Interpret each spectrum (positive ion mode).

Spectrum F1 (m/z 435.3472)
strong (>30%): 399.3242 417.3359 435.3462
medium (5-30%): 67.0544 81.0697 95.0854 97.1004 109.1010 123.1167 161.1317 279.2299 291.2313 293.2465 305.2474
Level 4: C27H47O4+.
Peaks: 67.0544: C5H7+; 81.0697: C6H9+; 95.0854: C7H11+; 97.1004: C7H13+; 109.1010: C8H13+; 123.1167: C9H15+; 161.1317: C12H17+; 291.2313: C19H31O2+; 293.2465: C19H33O2+; 305.2474: C20H33O2+; 399.3242: C27H43O2+ (2 H2O lost); 417.3359: C27H45O3+ (H2O lost); 435.3462: C27H47O4+ precursor

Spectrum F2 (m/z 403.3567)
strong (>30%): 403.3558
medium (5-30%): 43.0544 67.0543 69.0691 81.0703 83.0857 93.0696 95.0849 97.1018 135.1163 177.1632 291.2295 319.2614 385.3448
The ion is C27H47O2+.
Peaks: 43.0544: C3H7+; 67.0543: C5H7+; 69.0691: C5H9+; 81.0703: C6H9+; 83.0857: C6H11+; 93.0696: C7H9+; 95.0849: C7H11+; 97.1018: C7H13+; 135.1163: C10H15+; 177.1632: C13H21+; 319.2614: C21H35O2+ (C6H12 lost); 385.3448: C27H45O+ (H2O lost); 403.3558: C27H47O2+ precursor

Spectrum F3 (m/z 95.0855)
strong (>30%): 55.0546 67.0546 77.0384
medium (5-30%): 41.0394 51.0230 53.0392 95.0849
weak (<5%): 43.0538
The ion is C7H11+.
Peaks: 41.0394: C3H5+ (C4H6 lost); 43.0538: C3H7+ (C4H4 lost); 51.0230: C4H3+ (C3H8 lost); 53.0392: C4H5+ (C3H6 lost); 55.0546: C4H7+ (C3H4 lost); 67.0546: C5H7+ (C2H4 lost); 95.0849: C7H11+ precursor

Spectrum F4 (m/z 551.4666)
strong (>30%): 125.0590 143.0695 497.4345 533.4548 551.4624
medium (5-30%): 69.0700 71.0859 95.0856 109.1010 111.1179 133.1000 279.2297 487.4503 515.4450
Ion formula probably C34H63O5+.
Peaks: 69.0700: C5H9+; 71.0859: C5H11+; 95.0856: C7H11+; 109.1010: C8H13+; 125.0590: C7H9O2+; 133.1000: C10H13+; 143.0695: C7H11O3+; 487.4503: C33H59O2+ (CH2O2 + H2O lost); 497.4345: C34H57O2+ (3 H2O lost); 515.4450: C34H59O3+ (2 H2O lost); 533.4548: C34H61O4+ (H2O lost); 551.4624: C34H63O5+ precursor

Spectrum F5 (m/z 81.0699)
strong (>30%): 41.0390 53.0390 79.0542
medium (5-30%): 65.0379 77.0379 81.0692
Ion formula probably C6H9+.
Peaks: 41.0390: C3H5+ (C3H4 lost); 53.0390: C4H5+ (C2H4 lost); 65.0379: C5H5+ (CH4 lost); 81.0692: C6H9+ precursor

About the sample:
Organism or sample type: Homo sapiens
Acquired on: 6545 Q-TOF LC/MS
Study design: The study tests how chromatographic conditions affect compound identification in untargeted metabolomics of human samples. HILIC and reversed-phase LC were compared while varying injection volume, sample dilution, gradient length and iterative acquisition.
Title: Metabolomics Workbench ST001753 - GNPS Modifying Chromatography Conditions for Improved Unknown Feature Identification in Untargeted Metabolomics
Tags: GNPS
Accession: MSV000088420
